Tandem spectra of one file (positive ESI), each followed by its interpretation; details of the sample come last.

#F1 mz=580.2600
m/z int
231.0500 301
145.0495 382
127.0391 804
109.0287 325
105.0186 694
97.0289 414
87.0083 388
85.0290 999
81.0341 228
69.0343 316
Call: Ion C25H42NO14+, likely [M+NH4]+ of C25H38O14; structure open. Class: Prenol lipids. Energy setting: 27.5.
Peaks: 69.0343 = C4H5O+; 81.0341 = C5H5O+; 85.0290 = C4H5O2+; 87.0083 = C3H3O3+; 97.0289 = C5H5O2+; 105.0186 = C3H5O4+; 109.0287 = C6H5O2+; 127.0391 = C6H7O3+; 145.0495 = C6H9O4+; 231.0500 = C9H11O7+

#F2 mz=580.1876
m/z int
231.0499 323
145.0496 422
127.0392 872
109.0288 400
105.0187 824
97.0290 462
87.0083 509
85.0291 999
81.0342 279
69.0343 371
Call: Ion C23H34NO16+, likely [M+NH4]+ of C23H30O16; structure open. Class: Organooxygen compounds. Energy setting: 27.5.
Peaks: 69.0343 = C4H5O+; 81.0342 = C5H5O+; 85.0291 = C4H5O2+; 87.0083 = C3H3O3+; 97.0290 = C5H5O2+; 105.0187 = C3H5O4+; 109.0288 = C6H5O2+; 127.0392 = C6H7O3+; 145.0496 = C6H9O4+; 231.0499 = C9H11O7+

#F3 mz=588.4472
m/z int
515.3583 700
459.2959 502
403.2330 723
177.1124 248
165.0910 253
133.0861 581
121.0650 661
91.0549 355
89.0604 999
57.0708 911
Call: Ion C32H62NO8+, likely [M+NH4]+ of C32H58O8; structure open. Energy setting: 27.5.
Peaks: 57.0708 = C4H9+; 91.0549 = C7H7+; 121.0650 = C8H9O+; 165.0910 = C10H13O2+; 403.2330 = C20H35O8+; 459.2959 = C24H43O8+; 515.3583 = C28H51O8+ loss of C4H11N

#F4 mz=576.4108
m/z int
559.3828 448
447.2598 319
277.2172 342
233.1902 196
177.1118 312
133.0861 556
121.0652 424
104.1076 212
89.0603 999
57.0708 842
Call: The ion is C30H58NO9+. Energy setting: 27.5.
Peaks: 57.0708 = C4H9+; 89.0603 = C4H9O2+; 121.0652 = C8H9O+; 133.0861 = C6H13O3+; 177.1118 = C8H17O4+; 233.1902 = C16H25O+; 277.2172 = C18H29O2+; 447.2598 = C22H39O9+; 559.3828 = C30H55O9+ loss of NH3

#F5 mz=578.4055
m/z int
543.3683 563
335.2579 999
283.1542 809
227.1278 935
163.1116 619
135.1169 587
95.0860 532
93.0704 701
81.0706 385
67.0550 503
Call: Ion C33H56NO7+, likely [M+NH4]+ of C33H52O7; structure open. Energy setting: 27.5.
Peaks: 67.0550 = C5H7+; 81.0706 = C6H9+; 93.0704 = C7H9+; 95.0860 = C7H11+; 135.1169 = C10H15+; 163.1116 = C11H15O+; 227.1278 = C12H19O4+; 283.1542 = C15H23O5+; 335.2579 = C21H35O3+; 543.3683 = C33H51O6+ loss of H2O + NH3

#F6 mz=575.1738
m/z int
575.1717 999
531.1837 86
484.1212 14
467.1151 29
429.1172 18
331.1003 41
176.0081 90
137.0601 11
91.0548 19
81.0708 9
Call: Ion C26H32NaO13+, likely [M+Na]+ of C26H32O13; structure open. Class: Organooxygen compounds. Energy setting: 27.5.
Peaks: 81.0708 = C6H9+; 91.0548 = C7H7+; 137.0601 = C8H9O2+; 176.0081 = C7H5NaO4+•; 331.1003 = C12H20NaO9+; 467.1151 = C19H24NaO12+; 484.1212 = C21H24O13+•; 531.1837 = C25H32NaO11+ loss of CO2; 575.1717 = precursor
Structure candidates for C26H32O13 [M+Na]+, most likely first: benzyl 2-neohesperidosyloxy-6-hydroxybenzoate, CC1OC(OC2C(Oc3cccc(O)c3C(=O)OCc3ccccc3)OC(CO)C(O)C2O)C(O)C(O)C1O, p=0.19; CC1OC(OCC2OC(Oc3ccc(C(=O)OCc4ccccc4)c(O)c3)C(O)C(O)C2O)C(O)C(O)C1O (in silico), p=0.08; not listed, p=0.73

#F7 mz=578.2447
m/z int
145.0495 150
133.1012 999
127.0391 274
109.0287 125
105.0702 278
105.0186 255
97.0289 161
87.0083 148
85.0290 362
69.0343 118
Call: Ion C25H40NO14+, likely [M+NH4]+ of C25H36O14; structure open. Energy setting: 27.5.
Peaks: 69.0343 = C4H5O+; 85.0290 = C4H5O2+; 87.0083 = C3H3O3+; 97.0289 = C5H5O2+; 105.0186 = C3H5O4+; 105.0702 = C8H9+; 109.0287 = C6H5O2+; 127.0391 = C6H7O3+; 133.1012 = C10H13+; 145.0495 = C6H9O4+

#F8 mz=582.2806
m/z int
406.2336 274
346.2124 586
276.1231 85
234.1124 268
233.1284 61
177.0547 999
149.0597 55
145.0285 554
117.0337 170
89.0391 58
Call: Ion C31H40N3O8+, likely [M+H]+ of C31H39N3O8; structure open. Class: Cinnamic acids and derivatives. Energy setting: 27.5.
Peaks: 89.0391 = C7H5+; 117.0337 = C8H5O+; 145.0285 = C9H5O2+; 149.0597 = C9H9O2+; 177.0547 = C10H9O3+; 233.1284 = C13H17N2O2+; 234.1124 = C13H16NO3+; 276.1231 = C15H18NO4+; 346.2124 = C19H28N3O3+; 406.2336 = C21H32N3O5+

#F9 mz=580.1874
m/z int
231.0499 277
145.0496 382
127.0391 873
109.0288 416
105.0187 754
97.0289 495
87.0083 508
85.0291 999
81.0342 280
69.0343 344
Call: Ion C23H34NO16+, likely [M+NH4]+ of C23H30O16; structure open. Energy setting: 27.5.
Peaks: 69.0343 = C4H5O+; 81.0342 = C5H5O+; 85.0291 = C4H5O2+; 87.0083 = C3H3O3+; 97.0289 = C5H5O2+; 105.0187 = C3H5O4+; 109.0288 = C6H5O2+; 127.0391 = C6H7O3+; 145.0496 = C6H9O4+; 231.0499 = C9H11O7+

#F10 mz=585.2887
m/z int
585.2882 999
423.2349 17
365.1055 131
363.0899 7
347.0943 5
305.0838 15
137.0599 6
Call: Ion C27H46NaO12+, likely [M+Na]+ of C27H46O12; structure open. Energy setting: 27.5.
Peaks: 137.0599 = C8H9O2+; 305.0838 = C10H18NaO9+; 363.0899 = C12H20NaO11+; 365.1055 = C12H22NaO11+; 423.2349 = C21H36NaO7+; 585.2882 = precursor

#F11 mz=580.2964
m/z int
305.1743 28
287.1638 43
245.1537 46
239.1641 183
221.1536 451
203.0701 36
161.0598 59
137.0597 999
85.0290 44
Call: Ion C26H46NO13+, likely [M+NH4]+ of C26H42O13; structure open. Energy setting: 27.5.
Peaks: 85.0290 = C4H5O2+; 137.0597 = C8H9O2+; 161.0598 = C10H9O2+; 221.1536 = C14H21O2+; 239.1641 = C14H23O3+; 245.1537 = C16H21O2+; 287.1638 = C18H23O3+

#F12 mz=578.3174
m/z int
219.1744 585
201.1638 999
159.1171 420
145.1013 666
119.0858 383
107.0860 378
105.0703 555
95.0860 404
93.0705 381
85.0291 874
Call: Ion C27H48NO12+, likely [M+NH4]+ of C27H44O12; structure open. Energy setting: 27.5.
Peaks: 85.0291 = C4H5O2+; 93.0705 = C7H9+; 95.0860 = C7H11+; 105.0703 = C8H9+; 107.0860 = C8H11+; 119.0858 = C9H11+; 145.1013 = C11H13+; 159.1171 = C12H15+; 201.1638 = C15H21+; 219.1744 = C15H23O+

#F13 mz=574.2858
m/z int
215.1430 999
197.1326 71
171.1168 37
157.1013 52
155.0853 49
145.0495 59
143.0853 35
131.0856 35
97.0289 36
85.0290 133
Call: The ion is C27H44NO12+. Energy setting: 27.5.
Peaks: 85.0290 = C4H5O2+; 145.0495 = C6H9O4+; 155.0853 = C12H11+; 157.1013 = C12H13+; 197.1326 = C15H17+; 215.1430 = C15H19O+

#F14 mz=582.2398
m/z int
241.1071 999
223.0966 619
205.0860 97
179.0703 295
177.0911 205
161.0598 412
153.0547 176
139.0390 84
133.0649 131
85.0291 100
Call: Ion C24H40NO15+, likely [M+NH4]+ of C24H36O15; structure open. Energy setting: 27.5.
Peaks: 85.0291 = C4H5O2+; 133.0649 = C9H9O+; 139.0390 = C7H7O3+; 153.0547 = C8H9O3+; 161.0598 = C10H9O2+; 177.0911 = C11H13O2+; 179.0703 = C10H11O3+; 205.0860 = C12H13O3+; 223.0966 = C12H15O4+; 241.1071 = C12H17O5+

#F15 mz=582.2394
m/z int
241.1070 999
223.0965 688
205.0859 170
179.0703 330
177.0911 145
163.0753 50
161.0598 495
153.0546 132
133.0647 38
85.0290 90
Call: Ion C24H40NO15+, likely [M+NH4]+ of C24H36O15; structure open. Energy setting: 27.5.
Peaks: 85.0290 = C4H5O2+; 153.0546 = C8H9O3+; 161.0598 = C10H9O2+; 163.0753 = C10H11O2+; 177.0911 = C11H13O2+; 179.0703 = C10H11O3+; 205.0859 = C12H13O3+; 223.0965 = C12H15O4+; 241.1070 = C12H17O5+

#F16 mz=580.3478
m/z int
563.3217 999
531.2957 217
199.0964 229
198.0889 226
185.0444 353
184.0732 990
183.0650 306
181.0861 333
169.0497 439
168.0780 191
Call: Best formula C31H46O9 as [M+NH4]+; not identified further. Energy setting: 27.5.
Peaks: 168.0780 = C9H12O3+•; 169.0497 = C8H9O4+; 181.0861 = C10H13O3+; 183.0650 = C9H11O4+; 184.0732 = C9H12O4+•; 185.0444 = C8H9O5+; 198.0889 = C10H14O4+•; 199.0964 = C10H15O4+; 531.2957 = C30H43O8+ loss of CH7NO; 563.3217 = C31H47O9+ loss of NH3

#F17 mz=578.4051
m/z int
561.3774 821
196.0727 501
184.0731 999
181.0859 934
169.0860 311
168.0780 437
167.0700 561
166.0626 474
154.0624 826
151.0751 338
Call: Formula only (level 4): C33H52O7, [M+NH4]+. Energy setting: 27.5.
Peaks: 151.0751 = C9H11O2+; 154.0624 = C8H10O3+•; 166.0626 = C9H10O3+•; 167.0700 = C9H11O3+; 168.0780 = C9H12O3+•; 169.0860 = C9H13O3+; 181.0859 = C10H13O3+; 184.0731 = C9H12O4+•; 196.0727 = C10H12O4+•; 561.3774 = C33H53O7+ loss of NH3

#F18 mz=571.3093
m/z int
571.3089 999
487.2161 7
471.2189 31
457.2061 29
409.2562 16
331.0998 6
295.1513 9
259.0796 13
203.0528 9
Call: Ion C27H48NaO11+, likely [M+Na]+ of C27H48O11; structure open. Energy setting: 27.5.
Peaks: 203.0528 = C6H12NaO6+; 259.0796 = C9H16NaO7+; 295.1513 = C14H24NaO5+; 331.0998 = C12H20NaO9+; 409.2562 = C21H38NaO6+; 457.2061 = C20H34NaO10+; 471.2189 = C21H36NaO10+; 487.2161 = C21H36NaO11+ loss of C6H12; 571.3089 = precursor

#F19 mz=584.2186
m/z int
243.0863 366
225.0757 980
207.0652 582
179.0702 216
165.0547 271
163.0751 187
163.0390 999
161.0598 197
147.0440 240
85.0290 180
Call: The ion is C23H38NO16+. Class: Prenol lipids. Energy setting: 27.5.
Peaks: 85.0290 = C4H5O2+; 147.0440 = C9H7O2+; 161.0598 = C10H9O2+; 163.0390 = C9H7O3+; 163.0751 = C10H11O2+; 165.0547 = C9H9O3+; 179.0702 = C10H11O3+; 207.0652 = C11H11O4+; 225.0757 = C11H13O5+; 243.0863 = C11H15O6+

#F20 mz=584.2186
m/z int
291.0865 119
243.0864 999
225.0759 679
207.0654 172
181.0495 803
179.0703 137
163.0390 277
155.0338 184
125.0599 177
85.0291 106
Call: The ion is C23H38NO16+. Energy setting: 27.5.
Peaks: 85.0291 = C4H5O2+; 125.0599 = C7H9O2+; 155.0338 = C7H7O4+; 163.0390 = C9H7O3+; 179.0703 = C10H11O3+; 181.0495 = C9H9O4+; 207.0654 = C11H11O4+; 225.0759 = C11H13O5+; 243.0864 = C11H15O6+; 291.0865 = C15H15O6+

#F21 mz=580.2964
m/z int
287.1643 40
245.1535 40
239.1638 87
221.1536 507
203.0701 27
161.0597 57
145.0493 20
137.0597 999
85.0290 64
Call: Ion C26H46NO13+, likely [M+NH4]+ of C26H42O13; structure open. Energy setting: 27.5.
Peaks: 85.0290 = C4H5O2+; 137.0597 = C8H9O2+; 161.0597 = C10H9O2+; 221.1536 = C14H21O2+; 239.1638 = C14H23O3+; 245.1535 = C16H21O2+; 287.1643 = C18H23O3+

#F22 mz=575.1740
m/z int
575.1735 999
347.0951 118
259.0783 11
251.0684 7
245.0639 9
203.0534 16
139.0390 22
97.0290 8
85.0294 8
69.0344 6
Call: Ion C26H32NaO13+, likely [M+Na]+ of C26H32O13; structure open. Energy setting: 27.5.
Peaks: 69.0344 = C4H5O+; 85.0294 = C4H5O2+; 97.0290 = C5H5O2+; 139.0390 = C7H7O3+; 203.0534 = C6H12NaO6+; 245.0639 = C8H14NaO7+; 251.0684 = C14H12NaO3+; 259.0783 = C9H16NaO7+; 347.0951 = C12H20NaO10+; 575.1735 = precursor

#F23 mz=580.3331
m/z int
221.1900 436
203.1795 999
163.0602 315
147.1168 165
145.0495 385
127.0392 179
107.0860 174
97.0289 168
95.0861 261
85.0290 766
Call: Ion C27H50NO12+, likely [M+NH4]+ of C27H46O12; structure open. Energy setting: 27.5.
Peaks: 85.0290 = C4H5O2+; 95.0861 = C7H11+; 97.0289 = C5H5O2+; 107.0860 = C8H11+; 127.0392 = C6H7O3+; 145.0495 = C6H9O4+; 147.1168 = C11H15+; 163.0602 = C6H11O5+; 203.1795 = C15H23+; 221.1900 = C15H25O+

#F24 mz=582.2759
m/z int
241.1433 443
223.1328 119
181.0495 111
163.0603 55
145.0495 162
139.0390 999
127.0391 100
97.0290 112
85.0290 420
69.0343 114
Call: The ion is C25H44NO14+. Energy setting: 27.5.
Peaks: 69.0343 = C4H5O+; 85.0290 = C4H5O2+; 97.0290 = C5H5O2+; 127.0391 = C6H7O3+; 139.0390 = C7H7O3+; 145.0495 = C6H9O4+; 163.0603 = C6H11O5+; 181.0495 = C9H9O4+; 223.1328 = C13H19O3+; 241.1433 = C13H21O4+

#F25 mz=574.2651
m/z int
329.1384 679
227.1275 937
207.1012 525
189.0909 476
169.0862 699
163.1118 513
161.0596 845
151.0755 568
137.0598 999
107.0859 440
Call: Ion C30H40NO10+, likely [M+NH4]+ of C30H36O10; structure open. Energy setting: 27.5.
Peaks: 107.0859 = C8H11+; 137.0598 = C8H9O2+; 151.0755 = C9H11O2+; 161.0596 = C10H9O2+; 163.1118 = C11H15O+; 169.0862 = C9H13O3+; 189.0909 = C12H13O2+; 207.1012 = C12H15O3+; 227.1275 = C12H19O4+; 329.1384 = C19H21O5+
Structure candidates for C30H36O10 [M+NH4]+, most likely first: COc1cc(C(O)C(CO)Oc2ccc(C3Oc4c(OC)cc(CCCO)cc4C3CO)cc2OC)ccc1O, p=0.38; not listed, p=0.62

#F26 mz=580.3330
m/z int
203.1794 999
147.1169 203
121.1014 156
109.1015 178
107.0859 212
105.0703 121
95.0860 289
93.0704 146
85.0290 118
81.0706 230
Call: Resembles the [M+NH4]+ spectrum of Lyciumoside I (C=CC(C)(CCC=C(C)CCC=C(C)CCC=C(C)COC1OC(CO)C(O)C(O)C1O)OC1OC(CO)C(O)C(O)C1O, m/z 648.3954); the precursor differs by -C5H8. So [M+NH4]+ of C27H46O12. The link is tentative. Energy setting: 27.5.
Peaks: 81.0706 = C6H9+; 93.0704 = C7H9+; 95.0860 = C7H11+; 107.0859 = C8H11+; 109.1015 = C8H13+; 121.1014 = C9H13+; 147.1169 = C11H15+; 203.1794 = C15H23+

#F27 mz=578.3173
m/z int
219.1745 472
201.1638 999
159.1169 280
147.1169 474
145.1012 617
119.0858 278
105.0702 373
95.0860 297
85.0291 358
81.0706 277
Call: Ion C27H48NO12+, likely [M+NH4]+ of C27H44O12; structure open. Energy setting: 27.5.
Peaks: 81.0706 = C6H9+; 85.0291 = C4H5O2+; 95.0860 = C7H11+; 105.0702 = C8H9+; 119.0858 = C9H11+; 145.1012 = C11H13+; 147.1169 = C11H15+; 159.1169 = C12H15+; 201.1638 = C15H21+; 219.1745 = C15H23O+

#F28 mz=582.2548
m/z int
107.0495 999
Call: The ion is C28H40NO12+. Energy setting: 27.5.
Peaks: 107.0495 = C7H7O+

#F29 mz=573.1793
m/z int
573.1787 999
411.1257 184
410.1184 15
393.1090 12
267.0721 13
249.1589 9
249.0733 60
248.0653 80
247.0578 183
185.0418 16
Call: Ion C23H34NaO15+, likely [M+Na]+ of C23H34O15; structure open. Energy setting: 27.5.
Peaks: 185.0418 = C6H10NaO5+; 247.0578 = C11H12NaO5+; 248.0653 = C11H13NaO5+•; 249.0733 = C11H14NaO5+; 267.0721 = C9H15O9+; 411.1257 = C17H24NaO10+; 573.1787 = precursor

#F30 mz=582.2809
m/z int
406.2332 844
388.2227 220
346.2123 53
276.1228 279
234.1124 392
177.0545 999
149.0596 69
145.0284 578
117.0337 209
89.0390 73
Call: Ion C31H40N3O8+, likely [M+H]+ of C31H39N3O8; structure open. Energy setting: 27.5.
Peaks: 89.0390 = C7H5+; 117.0337 = C8H5O+; 145.0284 = C9H5O2+; 149.0596 = C9H9O2+; 177.0545 = C10H9O3+; 234.1124 = C13H16NO3+; 276.1228 = C15H18NO4+; 346.2123 = C19H28N3O3+; 388.2227 = C21H30N3O4+; 406.2332 = C21H32N3O5+

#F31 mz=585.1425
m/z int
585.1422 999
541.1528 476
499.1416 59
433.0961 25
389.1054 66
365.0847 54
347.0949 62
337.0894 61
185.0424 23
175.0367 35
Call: Ion C23H30NaO16+, likely [M+Na]+ of C23H30O16; structure open. Energy setting: 27.5.
Peaks: 175.0367 = C8H8NaO3+; 185.0424 = C6H10NaO5+; 337.0894 = C14H18NaO8+; 347.0949 = C12H20NaO10+; 365.0847 = C15H18NaO9+; 389.1054 = C14H22NaO11+; 433.0961 = C15H22NaO13+; 499.1416 = C20H28NaO13+ loss of C3H2O3; 541.1528 = C22H30NaO14+ loss of CO2; 585.1422 = precursor

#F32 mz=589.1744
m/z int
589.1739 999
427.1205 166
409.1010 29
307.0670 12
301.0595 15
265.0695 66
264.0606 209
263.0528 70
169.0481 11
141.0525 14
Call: Ion C23H34NaO16+, likely [M+Na]+ of C23H34O16; structure open. Energy setting: 27.5.
Peaks: 141.0525 = C5H10NaO3+; 169.0481 = C6H10NaO4+; 263.0528 = C11H12NaO6+; 264.0606 = C11H13NaO6+•; 307.0670 = C11H15O10+; 427.1205 = C17H24NaO11+; 589.1739 = precursor

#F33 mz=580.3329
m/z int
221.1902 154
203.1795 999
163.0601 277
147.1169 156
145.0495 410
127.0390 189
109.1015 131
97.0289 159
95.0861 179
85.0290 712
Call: Ion C27H50NO12+, likely [M+NH4]+ of C27H46O12; structure open. Energy setting: 27.5.
Peaks: 85.0290 = C4H5O2+; 95.0861 = C7H11+; 97.0289 = C5H5O2+; 109.1015 = C8H13+; 127.0390 = C6H7O3+; 145.0495 = C6H9O4+; 147.1169 = C11H15+; 163.0601 = C6H11O5+; 203.1795 = C15H23+; 221.1902 = C15H25O+

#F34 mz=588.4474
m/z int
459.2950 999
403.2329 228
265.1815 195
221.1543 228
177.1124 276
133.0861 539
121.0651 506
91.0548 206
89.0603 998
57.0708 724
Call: Ion C32H62NO8+, likely [M+NH4]+ of C32H58O8; structure open. Class: Benzene and substituted derivatives. Energy setting: 27.5.
Peaks: 57.0708 = C4H9+; 91.0548 = C7H7+; 121.0651 = C8H9O+; 221.1543 = C14H21O2+; 403.2329 = C20H35O8+; 459.2950 = C24H43O8+

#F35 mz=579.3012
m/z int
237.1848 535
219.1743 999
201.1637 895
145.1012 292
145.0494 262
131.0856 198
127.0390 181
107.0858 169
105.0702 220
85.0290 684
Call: Ion C27H47O13+, likely [M+H]+ of C27H46O13; structure open. Energy setting: 27.5.
Peaks: 85.0290 = C4H5O2+; 105.0702 = C8H9+; 107.0858 = C8H11+; 127.0390 = C6H7O3+; 131.0856 = C10H11+; 145.0494 = C6H9O4+; 145.1012 = C11H13+; 201.1637 = C15H21+; 219.1743 = C15H23O+; 237.1848 = C15H25O2+

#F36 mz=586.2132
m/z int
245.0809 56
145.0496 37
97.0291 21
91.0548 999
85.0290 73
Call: Ion C26H36NO14+, likely [M+NH4]+ of C26H32O14; structure open. Energy setting: 27.5.
Peaks: 85.0290 = C4H5O2+; 91.0548 = C7H7+; 245.0809 = C14H13O4+

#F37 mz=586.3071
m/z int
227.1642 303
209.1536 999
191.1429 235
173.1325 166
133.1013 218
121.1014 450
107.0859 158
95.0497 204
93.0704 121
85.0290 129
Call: Ion C25H48NO14+, likely [M+NH4]+ of C25H44O14; structure open. Energy setting: 27.5.
Peaks: 85.0290 = C4H5O2+; 93.0704 = C7H9+; 95.0497 = C6H7O+; 107.0859 = C8H11+; 121.1014 = C9H13+; 133.1013 = C10H13+; 173.1325 = C13H17+; 191.1429 = C13H19O+; 209.1536 = C13H21O2+; 227.1642 = C13H23O3+

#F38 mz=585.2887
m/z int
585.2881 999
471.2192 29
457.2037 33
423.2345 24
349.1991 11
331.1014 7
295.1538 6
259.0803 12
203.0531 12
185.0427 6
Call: Ion C27H46NaO12+, likely [M+Na]+ of C27H46O12; structure open. Energy setting: 27.5.
Peaks: 185.0427 = C6H10NaO5+; 203.0531 = C6H12NaO6+; 295.1538 = C16H23O5+; 349.1991 = C18H30NaO5+; 423.2345 = C21H36NaO7+; 457.2037 = C20H34NaO10+; 471.2192 = C21H36NaO10+; 585.2881 = precursor

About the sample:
Organism listed for the study: Ardisia japonica
Acquired on: Q Exactive
Study: Reference metabolome of Ardisia japonica, several tissues, redundant spectra removed
